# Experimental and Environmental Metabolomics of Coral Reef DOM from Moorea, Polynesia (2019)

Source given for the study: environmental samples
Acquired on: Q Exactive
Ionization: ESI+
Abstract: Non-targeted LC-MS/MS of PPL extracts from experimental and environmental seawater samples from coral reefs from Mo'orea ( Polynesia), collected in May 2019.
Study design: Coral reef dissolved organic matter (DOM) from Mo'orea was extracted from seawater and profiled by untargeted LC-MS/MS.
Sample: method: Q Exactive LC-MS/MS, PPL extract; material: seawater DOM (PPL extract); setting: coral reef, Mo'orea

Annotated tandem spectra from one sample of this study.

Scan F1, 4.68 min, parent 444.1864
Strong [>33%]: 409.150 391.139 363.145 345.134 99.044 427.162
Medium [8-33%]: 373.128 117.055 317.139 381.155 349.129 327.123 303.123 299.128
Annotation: C20H30NO10+; most likely C20H26O10 as [M+NH4]+. No structure assigned. Estimated probability 0.96.
Peak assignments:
- m/z 409.150 C20H25O9+ (loss of H2O + NH3)
- m/z 391.139 C20H23O8+ (loss of 2 H2O + NH3)
- m/z 381.155 C19H25O8+ (loss of CH5NO2)
- m/z 373.128 C20H21O7+ (loss of H9NO3)
- m/z 363.145 C19H23O7+ (loss of CH7NO3)
- m/z 349.129 C18H21O7+ (loss of C2H9NO3)
- m/z 345.134 C19H21O6+ (loss of CH9NO4)
- m/z 327.123 C19H19O5+
- m/z 317.139 C18H21O5+
- m/z 303.123 C17H19O5+
- m/z 299.128 C18H19O4+
- m/z 117.055 C5H9O3+
- m/z 99.044 C5H7O2+

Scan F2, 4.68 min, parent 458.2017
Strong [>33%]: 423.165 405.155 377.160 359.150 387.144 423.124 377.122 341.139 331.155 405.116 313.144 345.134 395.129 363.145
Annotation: C21H32NO10+; most likely C21H28O10 as [M+NH4]+. No structure assigned. Estimated probability 0.97.
Peak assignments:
- m/z 423.165 C21H27O9+ (loss of H2O + NH3)
- m/z 405.155 C21H25O8+ (loss of 2 H2O + NH3)
- m/z 387.144 C21H23O7+ (loss of H9NO3)
- m/z 377.160 C20H25O7+ (loss of CH7NO3)
- m/z 377.122 C19H21O8+ (loss of C2H11NO2)
- m/z 363.145 C19H23O7+ (loss of C2H9NO3)
- m/z 359.150 C20H23O6+ (loss of CH9NO4)
- m/z 345.134 C19H21O6+
- m/z 341.139 C20H21O5+
- m/z 331.155 C19H23O5+
- m/z 313.144 C19H21O4+

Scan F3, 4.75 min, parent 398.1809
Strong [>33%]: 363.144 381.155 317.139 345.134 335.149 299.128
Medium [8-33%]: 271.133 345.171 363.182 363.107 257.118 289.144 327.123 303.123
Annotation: Ion formula C19H28NO8+; adduct and structure open. Estimated probability 1.00.
Peak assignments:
- m/z 381.155 C19H25O8+ (loss of NH3)
- m/z 363.144 C19H23O7+ (loss of H2O + NH3)
- m/z 345.134 C19H21O6+ (loss of 2 H2O + NH3)
- m/z 335.149 C18H23O6+ (loss of CH5NO2)
- m/z 327.123 C19H19O5+ (loss of H9NO3)
- m/z 317.139 C18H21O5+ (loss of CH7NO3)
- m/z 303.123 C17H19O5+ (loss of C2H9NO3)
- m/z 299.128 C18H19O4+ (loss of CH9NO4)
- m/z 289.144 C17H21O4+
- m/z 271.133 C17H19O3+
- m/z 257.118 C16H17O3+

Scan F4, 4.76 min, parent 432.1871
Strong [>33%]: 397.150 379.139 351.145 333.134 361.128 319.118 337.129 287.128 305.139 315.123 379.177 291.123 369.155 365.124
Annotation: C19H30NO10+; most likely C19H26O10 as [M+NH4]+. No structure assigned. Estimated probability 0.93.
Peak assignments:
- m/z 397.150 C19H25O9+ (loss of H2O + NH3)
- m/z 379.139 C19H23O8+ (loss of 2 H2O + NH3)
- m/z 369.155 C18H25O8+ (loss of CH5NO2)
- m/z 365.124 C18H21O8+ (loss of CH9NO2)
- m/z 361.128 C19H21O7+ (loss of H9NO3)
- m/z 351.145 C18H23O7+ (loss of CH7NO3)
- m/z 337.129 C17H21O7+ (loss of C2H9NO3)
- m/z 333.134 C18H21O6+ (loss of CH9NO4)
- m/z 319.118 C17H19O6+
- m/z 315.123 C18H19O5+
- m/z 305.139 C17H21O5+
- m/z 291.123 C16H19O5+
- m/z 287.128 C17H19O4+

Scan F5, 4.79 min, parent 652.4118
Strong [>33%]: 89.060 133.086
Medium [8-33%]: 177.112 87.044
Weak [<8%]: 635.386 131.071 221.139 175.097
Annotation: Tentative: HO-PEG14-OH (C28H58O15, [M+NH4]+), OCCOCCOCCOCCOCCOCCOCCOCCOCCOCCOCCOCCOCCOCCO, or a close isomer.
Peak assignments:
- m/z 635.386 C28H59O15+ (loss of NH3)
- m/z 221.139 C10H21O5+
- m/z 177.112 C8H17O4+
- m/z 175.097 C8H15O4+
- m/z 133.086 C6H13O3+
- m/z 131.071 C6H11O3+
- m/z 89.060 C4H9O2+
- m/z 87.044 C4H7O2+

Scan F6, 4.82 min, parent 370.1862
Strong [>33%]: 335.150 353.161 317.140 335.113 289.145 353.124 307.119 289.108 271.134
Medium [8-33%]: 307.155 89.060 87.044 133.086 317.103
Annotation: C18H28NO7+; most likely C18H24O7 as [M+NH4]+. No structure assigned. Estimated probability 0.98.
Peak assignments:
- m/z 335.150 C18H23O6+ (loss of H2O + NH3)
- m/z 317.140 C18H21O5+ (loss of 2 H2O + NH3)
- m/z 307.155 C17H23O5+ (loss of CH5NO2)
- m/z 307.119 C16H19O6+ (loss of C2H9NO)
- m/z 289.145 C17H21O4+ (loss of CH7NO3)
- m/z 289.108 C16H17O5+ (loss of C2H11NO2)
- m/z 271.134 C17H19O3+ (loss of CH9NO4)
- m/z 133.086 C6H13O3+
- m/z 89.060 C4H9O2+
- m/z 87.044 C4H7O2+

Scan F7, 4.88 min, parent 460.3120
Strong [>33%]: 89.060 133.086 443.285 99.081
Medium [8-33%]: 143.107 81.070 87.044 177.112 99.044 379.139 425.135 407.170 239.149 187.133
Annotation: C20H46NO10+; most likely C20H42O10 as [M+NH4]+. No structure assigned. Estimated probability 1.00.
Peak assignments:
- m/z 443.285 C20H43O10+ (loss of NH3)
- m/z 239.149 C10H23O6+
- m/z 187.133 C10H19O3+
- m/z 177.112 C8H17O4+
- m/z 143.107 C8H15O2+
- m/z 133.086 C6H13O3+
- m/z 99.081 C6H11O+
- m/z 99.044 C5H7O2+
- m/z 89.060 C4H9O2+
- m/z 87.044 C4H7O2+
- m/z 81.070 C6H9+

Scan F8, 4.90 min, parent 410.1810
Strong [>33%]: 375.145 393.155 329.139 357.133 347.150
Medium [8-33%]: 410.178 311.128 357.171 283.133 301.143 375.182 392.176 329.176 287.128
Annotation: C20H28NO8+; most likely C20H24O8 as [M+NH4]+. No structure assigned. Estimated probability 0.96.
Peak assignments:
- m/z 410.178 C20H28NO8+ precursor
- m/z 393.155 C20H25O8+ (loss of NH3)
- m/z 375.145 C20H23O7+ (loss of H2O + NH3)
- m/z 357.133 C20H21O6+ (loss of 2 H2O + NH3)
- m/z 347.150 C19H23O6+ (loss of CH5NO2)
- m/z 329.139 C19H21O5+ (loss of CH7NO3)
- m/z 311.128 C19H19O4+ (loss of CH9NO4)
- m/z 301.143 C18H21O4+
- m/z 287.128 C17H19O4+
- m/z 283.133 C18H19O3+

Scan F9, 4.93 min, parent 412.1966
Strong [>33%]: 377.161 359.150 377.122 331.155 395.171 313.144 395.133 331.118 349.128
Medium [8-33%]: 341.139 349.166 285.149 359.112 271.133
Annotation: C20H30NO8+; most likely C20H26O8 as [M+NH4]+. No structure assigned. Estimated probability 0.95.
Peak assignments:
- m/z 395.171 C20H27O8+ (loss of NH3)
- m/z 377.161 C20H25O7+ (loss of H2O + NH3)
- m/z 359.150 C20H23O6+ (loss of 2 H2O + NH3)
- m/z 349.166 C19H25O6+ (loss of CH5NO2)
- m/z 349.128 C18H21O7+ (loss of C2H9NO)
- m/z 341.139 C20H21O5+ (loss of H9NO3)
- m/z 331.155 C19H23O5+ (loss of CH7NO3)
- m/z 331.118 C18H19O6+ (loss of C2H11NO2)
- m/z 313.144 C19H21O4+ (loss of CH9NO4)
- m/z 285.149 C18H21O3+
- m/z 271.133 C17H19O3+

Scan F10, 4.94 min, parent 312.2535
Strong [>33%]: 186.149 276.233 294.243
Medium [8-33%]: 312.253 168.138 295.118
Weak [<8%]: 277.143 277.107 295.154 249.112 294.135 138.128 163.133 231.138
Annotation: C18H34NO3+; most likely C18H33NO3 as [M+H]+. No structure assigned. Estimated probability 0.77.
Peak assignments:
- m/z 312.253 C18H34NO3+ precursor
- m/z 294.243 C18H32NO2+ (loss of H2O)
- m/z 276.233 C18H30NO+ (loss of 2 H2O)
- m/z 186.149 C10H20NO2+
- m/z 168.138 C10H18NO+

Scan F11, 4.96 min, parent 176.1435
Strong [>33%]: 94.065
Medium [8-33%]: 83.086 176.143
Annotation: Ion formula C12H18N+; adduct and structure open. Estimated probability 1.00.
Peak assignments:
- m/z 176.143 C12H18N+ precursor
- m/z 94.065 C6H8N+ (loss of C6H10)
- m/z 83.086 C6H11+ (loss of C6H7N)

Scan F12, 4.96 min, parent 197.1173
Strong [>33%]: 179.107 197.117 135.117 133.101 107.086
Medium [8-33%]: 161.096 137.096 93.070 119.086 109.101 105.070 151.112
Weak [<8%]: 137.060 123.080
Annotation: Loliolide, C11H16O3, [M+H]+, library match (level 2). SMILES CC1(C)CC(O)CC2(C)OC(=O)C=C12. Class: Organoheterocyclic compounds / Benzofurans.
Peak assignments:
- m/z 197.117 C11H17O3+ precursor
- m/z 179.107 C11H15O2+ (loss of H2O)
- m/z 161.096 C11H13O+ (loss of 2 H2O)
- m/z 151.112 C10H15O+ (loss of CH2O2)
- m/z 137.096 C9H13O+ (loss of C2H4O2)
- m/z 137.060 C8H9O2+ (loss of C3H8O)
- m/z 135.117 C10H15+ (loss of CH2O3)
- m/z 133.101 C10H13+ (loss of CH2O2 + H2O)
- m/z 123.080 C8H11O+ (loss of C3H6O2)
- m/z 119.086 C9H11+ (loss of C2H6O3)
- m/z 109.101 C8H13+ (loss of C3H4O3)
- m/z 107.086 C8H11+ (loss of C3H6O3)
- m/z 105.070 C8H9+ (loss of C3H8O3)
- m/z 93.070 C7H9+

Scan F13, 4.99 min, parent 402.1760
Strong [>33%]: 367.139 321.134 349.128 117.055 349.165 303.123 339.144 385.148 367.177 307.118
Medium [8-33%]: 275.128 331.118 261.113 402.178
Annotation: C18H28NO9+; most likely C18H24O9 as [M+NH4]+. No structure assigned. Estimated probability 0.94.
Peak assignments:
- m/z 402.178 C18H28NO9+ precursor
- m/z 367.139 C18H23O8+ (loss of H2O + NH3)
- m/z 349.128 C18H21O7+ (loss of 2 H2O + NH3)
- m/z 339.144 C17H23O7+ (loss of CH5NO2)
- m/z 331.118 C18H19O6+ (loss of H9NO3)
- m/z 321.134 C17H21O6+ (loss of CH7NO3)
- m/z 307.118 C16H19O6+ (loss of C2H9NO3)
- m/z 303.123 C17H19O5+ (loss of CH9NO4)
- m/z 275.128 C16H19O4+
- m/z 261.113 C15H17O4+
- m/z 117.055 C5H9O3+

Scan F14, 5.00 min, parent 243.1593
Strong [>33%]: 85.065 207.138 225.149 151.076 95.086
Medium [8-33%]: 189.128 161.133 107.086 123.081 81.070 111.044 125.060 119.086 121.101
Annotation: C13H23O4+; most likely C13H22O4 as [M+H]+. No structure assigned. Estimated probability 0.95.
Peak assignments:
- m/z 225.149 C13H21O3+ (loss of H2O)
- m/z 207.138 C13H19O2+ (loss of 2 H2O)
- m/z 189.128 C13H17O+ (loss of 3 H2O)
- m/z 161.133 C12H17+ (loss of CH6O4)
- m/z 125.060 C7H9O2+
- m/z 123.081 C8H11O+
- m/z 121.101 C9H13+
- m/z 119.086 C9H11+
- m/z 111.044 C6H7O2+
- m/z 107.086 C8H11+
- m/z 95.086 C7H11+
- m/z 85.065 C5H9O+
- m/z 81.070 C6H9+

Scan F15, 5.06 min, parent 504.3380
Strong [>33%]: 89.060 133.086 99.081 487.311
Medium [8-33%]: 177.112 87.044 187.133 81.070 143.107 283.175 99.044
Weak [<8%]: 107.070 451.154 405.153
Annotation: C22H50NO11+; most likely C22H46O11 as [M+NH4]+. No structure assigned. Likely class: Organooxygen compounds. Estimated probability 0.96.
Peak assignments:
- m/z 487.311 C22H47O11+ (loss of NH3)
- m/z 283.175 C12H27O7+
- m/z 187.133 C10H19O3+
- m/z 177.112 C8H17O4+
- m/z 143.107 C8H15O2+
- m/z 133.086 C6H13O3+
- m/z 107.070 C4H11O3+
- m/z 99.081 C6H11O+
- m/z 99.044 C5H7O2+
- m/z 89.060 C4H9O2+
- m/z 87.044 C4H7O2+
- m/z 81.070 C6H9+

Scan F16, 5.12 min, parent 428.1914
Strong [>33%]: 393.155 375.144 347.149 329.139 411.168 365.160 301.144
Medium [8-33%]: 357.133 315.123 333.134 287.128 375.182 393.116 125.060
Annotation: C20H30NO9+; most likely C20H26O9 as [M+NH4]+. No structure assigned. Estimated probability 0.97.
Peak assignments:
- m/z 393.155 C20H25O8+ (loss of H2O + NH3)
- m/z 375.144 C20H23O7+ (loss of 2 H2O + NH3)
- m/z 365.160 C19H25O7+ (loss of CH5NO2)
- m/z 357.133 C20H21O6+ (loss of H9NO3)
- m/z 347.149 C19H23O6+ (loss of CH7NO3)
- m/z 333.134 C18H21O6+ (loss of C2H9NO3)
- m/z 329.139 C19H21O5+ (loss of CH9NO4)
- m/z 315.123 C18H19O5+
- m/z 301.144 C18H21O4+
- m/z 287.128 C17H19O4+
- m/z 125.060 C7H9O2+

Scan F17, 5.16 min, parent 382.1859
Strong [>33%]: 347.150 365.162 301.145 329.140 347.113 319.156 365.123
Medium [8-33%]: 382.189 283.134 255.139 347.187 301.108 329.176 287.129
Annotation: C19H28NO7+; most likely C19H24O7 as [M+NH4]+. No structure assigned. Estimated probability 0.97.
Peak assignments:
- m/z 382.189 C19H28NO7+ precursor
- m/z 347.150 C19H23O6+ (loss of H2O + NH3)
- m/z 329.140 C19H21O5+ (loss of 2 H2O + NH3)
- m/z 319.156 C18H23O5+ (loss of CH5NO2)
- m/z 301.145 C18H21O4+ (loss of CH7NO3)
- m/z 301.108 C17H17O5+ (loss of C2H11NO2)
- m/z 287.129 C17H19O4+ (loss of C2H9NO3)
- m/z 283.134 C18H19O3+ (loss of CH9NO4)
- m/z 255.139 C17H19O2+

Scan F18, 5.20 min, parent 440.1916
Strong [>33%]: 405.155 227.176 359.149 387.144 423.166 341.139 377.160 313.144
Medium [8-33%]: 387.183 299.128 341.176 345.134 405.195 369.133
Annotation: C21H30NO9+; most likely C21H26O9 as [M+NH4]+. No structure assigned. Estimated probability 0.93.
Peak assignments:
- m/z 423.166 C21H27O9+ (loss of NH3)
- m/z 405.155 C21H25O8+ (loss of H2O + NH3)
- m/z 387.144 C21H23O7+ (loss of 2 H2O + NH3)
- m/z 377.160 C20H25O7+ (loss of CH5NO2)
- m/z 369.133 C21H21O6+ (loss of H9NO3)
- m/z 359.149 C20H23O6+ (loss of CH7NO3)
- m/z 345.134 C19H21O6+ (loss of C2H9NO3)
- m/z 341.139 C20H21O5+ (loss of CH9NO4)
- m/z 313.144 C19H21O4+
- m/z 299.128 C18H19O4+

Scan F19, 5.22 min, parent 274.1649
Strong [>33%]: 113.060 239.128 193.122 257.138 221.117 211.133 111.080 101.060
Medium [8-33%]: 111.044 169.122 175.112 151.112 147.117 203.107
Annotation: C13H24NO5+; most likely C13H20O5 as [M+NH4]+. No structure assigned. Estimated probability 0.98.
Structure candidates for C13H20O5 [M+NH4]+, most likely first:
- CC1CC(C)(C2OC(=O)C(C)C(O)C2C)OC1=O (37%)
- CC(=O)C1(C)CC2(O)CC(C)(C(C)=O)OC2(C)O1 (8%)
- something else (55%)
Peak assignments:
- m/z 257.138 C13H21O5+ (loss of NH3)
- m/z 239.128 C13H19O4+ (loss of H2O + NH3)
- m/z 221.117 C13H17O3+ (loss of 2 H2O + NH3)
- m/z 211.133 C12H19O3+ (loss of CH5NO2)
- m/z 203.107 C13H15O2+ (loss of H9NO3)
- m/z 193.122 C12H17O2+ (loss of CH7NO3)
- m/z 175.112 C12H15O+ (loss of CH9NO4)
- m/z 169.122 C10H17O2+
- m/z 151.112 C10H15O+
- m/z 147.117 C11H15+
- m/z 113.060 C6H9O2+
- m/z 111.080 C7H11O+
- m/z 111.044 C6H7O2+
- m/z 101.060 C5H9O2+

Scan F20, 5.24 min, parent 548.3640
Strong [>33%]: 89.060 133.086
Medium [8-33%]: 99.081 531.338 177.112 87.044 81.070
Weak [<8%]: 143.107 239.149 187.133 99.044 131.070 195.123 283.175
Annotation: C24H54NO12+; most likely C24H50O12 as [M+NH4]+. No structure assigned. Likely class: Organooxygen compounds. Estimated probability 0.99.
Peak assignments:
- m/z 531.338 C24H51O12+ (loss of NH3)
- m/z 283.175 C12H27O7+
- m/z 239.149 C10H23O6+
- m/z 195.123 C8H19O5+
- m/z 187.133 C10H19O3+
- m/z 177.112 C8H17O4+
- m/z 143.107 C8H15O2+
- m/z 133.086 C6H13O3+
- m/z 131.070 C6H11O3+
- m/z 99.081 C6H11O+
- m/z 99.044 C5H7O2+
- m/z 89.060 C4H9O2+
- m/z 87.044 C4H7O2+
- m/z 81.070 C6H9+

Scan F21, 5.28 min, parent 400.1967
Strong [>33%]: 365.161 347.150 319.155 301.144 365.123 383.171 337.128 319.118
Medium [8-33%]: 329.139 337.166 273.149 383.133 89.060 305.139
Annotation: C19H30NO8+; most likely C19H26O8 as [M+NH4]+. No structure assigned. Estimated probability 0.94.
Peak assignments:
- m/z 383.171 C19H27O8+ (loss of NH3)
- m/z 365.161 C19H25O7+ (loss of H2O + NH3)
- m/z 347.150 C19H23O6+ (loss of 2 H2O + NH3)
- m/z 337.166 C18H25O6+ (loss of CH5NO2)
- m/z 337.128 C17H21O7+ (loss of C2H9NO)
- m/z 329.139 C19H21O5+ (loss of H9NO3)
- m/z 319.155 C18H23O5+ (loss of CH7NO3)
- m/z 319.118 C17H19O6+ (loss of C2H11NO2)
- m/z 305.139 C17H21O5+ (loss of C2H9NO3)
- m/z 301.144 C18H21O4+ (loss of CH9NO4)
- m/z 273.149 C17H21O3+
- m/z 89.060 C4H9O2+

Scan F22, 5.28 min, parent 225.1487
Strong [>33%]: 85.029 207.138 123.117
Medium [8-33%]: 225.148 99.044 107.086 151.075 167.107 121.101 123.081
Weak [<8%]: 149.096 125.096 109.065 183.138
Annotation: Ion formula C13H21O3+; adduct and structure open. Estimated probability 1.00.
Peak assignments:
- m/z 225.148 C13H21O3+ precursor
- m/z 207.138 C13H19O2+ (loss of H2O)
- m/z 183.138 C11H19O2+ (loss of C2H2O)
- m/z 167.107 C10H15O2+ (loss of C3H6O)
- m/z 151.075 C9H11O2+ (loss of C4H10O)
- m/z 149.096 C10H13O+ (loss of C3H8O2)
- m/z 125.096 C8H13O+
- m/z 123.117 C9H15+
- m/z 123.081 C8H11O+
- m/z 121.101 C9H13+
- m/z 109.065 C7H9O+
- m/z 107.086 C8H11+
- m/z 99.044 C5H7O2+
- m/z 85.029 C4H5O2+

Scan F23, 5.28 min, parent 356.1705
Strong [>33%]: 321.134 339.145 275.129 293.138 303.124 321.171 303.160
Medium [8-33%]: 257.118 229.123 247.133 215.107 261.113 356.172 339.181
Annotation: Ion formula C17H26NO7+; adduct and structure open. Estimated probability 1.00.
Peak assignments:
- m/z 356.172 C17H26NO7+ precursor
- m/z 339.145 C17H23O7+ (loss of NH3)
- m/z 321.134 C17H21O6+ (loss of H2O + NH3)
- m/z 303.124 C17H19O5+ (loss of 2 H2O + NH3)
- m/z 293.138 C16H21O5+ (loss of CH5NO2)
- m/z 275.129 C16H19O4+ (loss of CH7NO3)
- m/z 261.113 C15H17O4+ (loss of C2H9NO3)
- m/z 257.118 C16H17O3+ (loss of CH9NO4)
- m/z 247.133 C15H19O3+
- m/z 229.123 C15H17O2+
- m/z 215.107 C14H15O2+

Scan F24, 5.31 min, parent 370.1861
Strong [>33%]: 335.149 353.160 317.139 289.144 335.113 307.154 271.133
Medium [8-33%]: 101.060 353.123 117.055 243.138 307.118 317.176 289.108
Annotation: C18H28NO7+; most likely C18H24O7 as [M+NH4]+. No structure assigned. Estimated probability 0.98.
Peak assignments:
- m/z 353.160 C18H25O7+ (loss of NH3)
- m/z 335.149 C18H23O6+ (loss of H2O + NH3)
- m/z 317.139 C18H21O5+ (loss of 2 H2O + NH3)
- m/z 307.154 C17H23O5+ (loss of CH5NO2)
- m/z 307.118 C16H19O6+ (loss of C2H9NO)
- m/z 289.144 C17H21O4+ (loss of CH7NO3)
- m/z 289.108 C16H17O5+ (loss of C2H11NO2)
- m/z 271.133 C17H19O3+ (loss of CH9NO4)
- m/z 243.138 C16H19O2+
- m/z 117.055 C5H9O3+
- m/z 101.060 C5H9O2+

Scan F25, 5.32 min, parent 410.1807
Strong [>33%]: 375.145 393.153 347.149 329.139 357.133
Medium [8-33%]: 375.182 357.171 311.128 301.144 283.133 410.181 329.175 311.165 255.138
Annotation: Ion formula C20H28NO8+; adduct and structure open. Estimated probability 1.00.
Peak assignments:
- m/z 410.181 C20H28NO8+ precursor
- m/z 393.153 C20H25O8+ (loss of NH3)
- m/z 375.145 C20H23O7+ (loss of H2O + NH3)
- m/z 357.133 C20H21O6+ (loss of 2 H2O + NH3)
- m/z 347.149 C19H23O6+ (loss of CH5NO2)
- m/z 329.139 C19H21O5+ (loss of CH7NO3)
- m/z 311.128 C19H19O4+ (loss of CH9NO4)
- m/z 301.144 C18H21O4+
- m/z 283.133 C18H19O3+
- m/z 255.138 C17H19O2+

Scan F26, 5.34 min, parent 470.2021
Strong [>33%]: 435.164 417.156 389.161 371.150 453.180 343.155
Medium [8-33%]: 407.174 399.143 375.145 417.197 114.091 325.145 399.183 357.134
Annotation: Ion formula C22H32NO10+; adduct and structure open. Estimated probability 1.00.
Peak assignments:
- m/z 435.164 C22H27O9+ (loss of H2O + NH3)
- m/z 417.156 C22H25O8+ (loss of 2 H2O + NH3)
- m/z 399.143 C22H23O7+ (loss of H9NO3)
- m/z 389.161 C21H25O7+ (loss of CH7NO3)
- m/z 375.145 C20H23O7+ (loss of C2H9NO3)
- m/z 371.150 C21H23O6+ (loss of CH9NO4)
- m/z 357.134 C20H21O6+
- m/z 343.155 C20H23O5+
- m/z 325.145 C20H21O4+

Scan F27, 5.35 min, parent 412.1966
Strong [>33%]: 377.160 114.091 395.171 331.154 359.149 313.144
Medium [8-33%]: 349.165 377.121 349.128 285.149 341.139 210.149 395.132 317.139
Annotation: Ion formula C20H30NO8+; adduct and structure open. Estimated probability 1.00.
Peak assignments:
- m/z 395.171 C20H27O8+ (loss of NH3)
- m/z 377.160 C20H25O7+ (loss of H2O + NH3)
- m/z 359.149 C20H23O6+ (loss of 2 H2O + NH3)
- m/z 349.165 C19H25O6+ (loss of CH5NO2)
- m/z 349.128 C18H21O7+ (loss of C2H9NO)
- m/z 341.139 C20H21O5+ (loss of H9NO3)
- m/z 331.154 C19H23O5+ (loss of CH7NO3)
- m/z 317.139 C18H21O5+ (loss of C2H9NO3)
- m/z 313.144 C19H21O4+ (loss of CH9NO4)
- m/z 285.149 C18H21O3+
- m/z 210.149 C12H20NO2+

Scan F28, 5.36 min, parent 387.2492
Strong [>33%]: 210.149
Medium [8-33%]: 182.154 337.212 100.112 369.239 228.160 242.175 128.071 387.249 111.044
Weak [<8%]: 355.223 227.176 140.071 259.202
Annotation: C19H35N2O6+; most likely C19H34N2O6 as [M+H]+. No structure assigned. Estimated probability 1.00.
Peak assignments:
- m/z 387.249 C19H35N2O6+ precursor
- m/z 369.239 C19H33N2O5+ (loss of H2O)
- m/z 355.223 C18H31N2O5+ (loss of CH4O)
- m/z 337.212 C18H29N2O4+ (loss of CH6O2)
- m/z 259.202 C13H27N2O3+
- m/z 242.175 C13H24NO3+
- m/z 228.160 C12H22NO3+
- m/z 227.176 C12H23N2O2+
- m/z 210.149 C12H20NO2+
- m/z 182.154 C11H20NO+
- m/z 140.071 C7H10NO2+
- m/z 128.071 C6H10NO2+
- m/z 111.044 C6H7O2+
- m/z 100.112 C6H14N+

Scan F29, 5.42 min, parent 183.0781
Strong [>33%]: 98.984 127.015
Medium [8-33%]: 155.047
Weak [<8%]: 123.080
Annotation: [M+H]+ of C6H15O4P: Triethyl phosphate, CCOP(=O)(OCC)OCC. Likely class: Organic phosphoric acids and derivatives. Estimated probability 0.98.
Structure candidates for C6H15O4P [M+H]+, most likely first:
- Triethyl phosphate, CCOP(=O)(OCC)OCC (98%)
- something else (2%)
Peak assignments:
- m/z 155.047 C4H12O4P+ (loss of C2H4)
- m/z 127.015 C2H8O4P+ (loss of C4H8)
- m/z 98.984 H4O4P+ (loss of C6H12)

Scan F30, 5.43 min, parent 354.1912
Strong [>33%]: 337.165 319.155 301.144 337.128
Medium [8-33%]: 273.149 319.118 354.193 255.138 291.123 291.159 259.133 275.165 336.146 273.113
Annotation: Ion formula C18H28NO6+; adduct and structure open. Estimated probability 1.00.
Peak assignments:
- m/z 354.193 C18H28NO6+ precursor
- m/z 337.165 C18H25O6+ (loss of NH3)
- m/z 319.155 C18H23O5+ (loss of H2O + NH3)
- m/z 301.144 C18H21O4+ (loss of 2 H2O + NH3)
- m/z 291.159 C17H23O4+ (loss of CH5NO2)
- m/z 291.123 C16H19O5+ (loss of C2H9NO)
- m/z 275.165 C17H23O3+ (loss of CH5NO3)
- m/z 273.149 C17H21O3+ (loss of CH7NO3)
- m/z 273.113 C16H17O4+ (loss of C2H11NO2)
- m/z 259.133 C16H19O3+ (loss of C2H9NO3)
- m/z 255.138 C17H19O2+ (loss of CH9NO4)

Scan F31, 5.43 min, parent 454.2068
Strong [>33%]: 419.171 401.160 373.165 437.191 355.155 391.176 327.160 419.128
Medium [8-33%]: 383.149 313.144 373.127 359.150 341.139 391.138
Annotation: C22H32NO9+; most likely C22H28O9 as [M+NH4]+. No structure assigned. Likely class: Prenol lipids. Estimated probability 0.96.
Peak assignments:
- m/z 419.171 C22H27O8+ (loss of H2O + NH3)
- m/z 401.160 C22H25O7+ (loss of 2 H2O + NH3)
- m/z 391.176 C21H27O7+ (loss of CH5NO2)
- m/z 391.138 C20H23O8+ (loss of C2H9NO)
- m/z 383.149 C22H23O6+ (loss of H9NO3)
- m/z 373.165 C21H25O6+ (loss of CH7NO3)
- m/z 373.127 C20H21O7+ (loss of C2H11NO2)
- m/z 359.150 C20H23O6+ (loss of C2H9NO3)
- m/z 355.155 C21H23O5+ (loss of CH9NO4)
- m/z 341.139 C20H21O5+
- m/z 327.160 C20H23O4+
- m/z 313.144 C19H21O4+

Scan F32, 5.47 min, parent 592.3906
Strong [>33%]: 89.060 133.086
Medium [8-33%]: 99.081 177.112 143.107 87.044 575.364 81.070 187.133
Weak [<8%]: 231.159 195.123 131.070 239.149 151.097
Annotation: C26H58NO13+; most likely C26H54O13 as [M+NH4]+. No structure assigned. Likely class: Organooxygen compounds. Estimated probability 0.99.
Peak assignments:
- m/z 575.364 C26H55O13+ (loss of NH3)
- m/z 239.149 C10H23O6+
- m/z 231.159 C12H23O4+
- m/z 195.123 C8H19O5+
- m/z 187.133 C10H19O3+
- m/z 177.112 C8H17O4+
- m/z 143.107 C8H15O2+
- m/z 133.086 C6H13O3+
- m/z 131.070 C6H11O3+
- m/z 99.081 C6H11O+
- m/z 89.060 C4H9O2+
- m/z 87.044 C4H7O2+
- m/z 81.070 C6H9+

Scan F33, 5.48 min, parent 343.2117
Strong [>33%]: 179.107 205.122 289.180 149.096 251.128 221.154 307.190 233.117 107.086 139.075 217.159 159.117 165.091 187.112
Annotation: C18H31O6+; most likely C18H30O6 as [M+H]+. No structure assigned. Estimated probability 0.91.
Peak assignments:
- m/z 307.190 C18H27O4+ (loss of 2 H2O)
- m/z 289.180 C18H25O3+ (loss of 3 H2O)
- m/z 221.154 C14H21O2+
- m/z 217.159 C15H21O+
- m/z 187.112 C13H15O+
- m/z 179.107 C11H15O2+
- m/z 165.091 C10H13O2+
- m/z 159.117 C12H15+
- m/z 149.096 C10H13O+
- m/z 139.075 C8H11O2+
- m/z 107.086 C8H11+
